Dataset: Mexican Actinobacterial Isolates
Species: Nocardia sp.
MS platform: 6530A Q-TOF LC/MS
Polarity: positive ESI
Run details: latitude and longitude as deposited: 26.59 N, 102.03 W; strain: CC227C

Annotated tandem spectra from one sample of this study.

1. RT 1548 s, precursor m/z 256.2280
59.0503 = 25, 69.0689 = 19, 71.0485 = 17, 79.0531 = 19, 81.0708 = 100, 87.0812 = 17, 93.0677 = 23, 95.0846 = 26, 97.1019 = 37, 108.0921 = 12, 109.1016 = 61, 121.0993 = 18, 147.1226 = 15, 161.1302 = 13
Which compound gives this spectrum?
Composition C15H30NO2+; not identified further. Confidence 0.96.
Fragment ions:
  59.0503: C3H7O+ loss of C12H23NO
  69.0689: C5H9+ loss of C10H21NO2
  71.0485: C4H7O+ loss of C11H23NO
  79.0531: C6H7+ loss of C9H23NO2
  81.0708: C6H9+ loss of C9H21NO2
  87.0812: C5H11O+ loss of C10H19NO
  95.0846: C7H11+ loss of C8H19NO2
  97.1019: C7H13+ loss of C8H17NO2
  109.1016: C8H13+ loss of C7H17NO2
  121.0993: C9H13+ loss of C6H17NO2
  161.1302: C12H17+ loss of C3H13NO2

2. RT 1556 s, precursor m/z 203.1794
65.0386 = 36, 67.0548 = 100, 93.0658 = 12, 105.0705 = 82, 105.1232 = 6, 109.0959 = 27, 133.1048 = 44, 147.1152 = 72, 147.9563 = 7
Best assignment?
Composition C15H23+; not identified further. Confidence 0.99.
Fragment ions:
  65.0386: C5H5+ loss of C10H18
  67.0548: C5H7+ loss of C10H16
  105.0705: C8H9+ loss of C7H14
  147.1152: C11H15+ loss of C4H8

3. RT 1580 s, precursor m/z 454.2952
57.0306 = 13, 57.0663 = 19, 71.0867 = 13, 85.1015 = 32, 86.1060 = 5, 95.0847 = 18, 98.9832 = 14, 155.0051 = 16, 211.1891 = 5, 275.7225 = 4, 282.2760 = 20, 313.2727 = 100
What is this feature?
Fragments are those of a lysophosphatidylethanolamine. Mass fits LPE 16:0, C21H44NO7P, as [M+H]+.
Fragment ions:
  71.0867: C5H11+
  85.1015: C6H13+
  95.0847: C7H11+
  98.9832: H4O4P+
  282.2760: C18H36NO+ loss of C3H9O6P
  313.2727: C19H37O3+ loss of C2H8NO4P

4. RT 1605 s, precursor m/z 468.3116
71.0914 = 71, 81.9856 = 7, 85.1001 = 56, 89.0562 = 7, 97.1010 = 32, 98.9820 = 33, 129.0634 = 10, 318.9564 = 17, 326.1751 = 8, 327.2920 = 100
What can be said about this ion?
Fragments are those of a lysophosphatidylethanolamine. Mass fits LPE 17:0, C22H46NO7P, as [M+H]+. Branching and the place of the chain on the backbone are not determined.
Fragment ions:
  85.1001: C6H13+
  97.1010: C7H13+
  326.1751: C13H29NO6P+ loss of C9H18O
  327.2920: C20H39O3+ loss of C2H8NO4P

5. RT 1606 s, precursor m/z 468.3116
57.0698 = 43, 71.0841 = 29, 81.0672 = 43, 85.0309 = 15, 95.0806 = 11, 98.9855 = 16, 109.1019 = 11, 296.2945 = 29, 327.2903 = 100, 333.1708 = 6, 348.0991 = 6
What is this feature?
Lipid: LPE 17:0 (C22H46NO7P, [M+H]+).
Fragment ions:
  57.0698: C4H9+
  71.0841: C5H11+
  98.9855: H4O4P+
  109.1019: C8H13+
  296.2945: C19H38NO+ loss of C3H9O6P
  327.2903: C20H39O3+ loss of C2H8NO4P
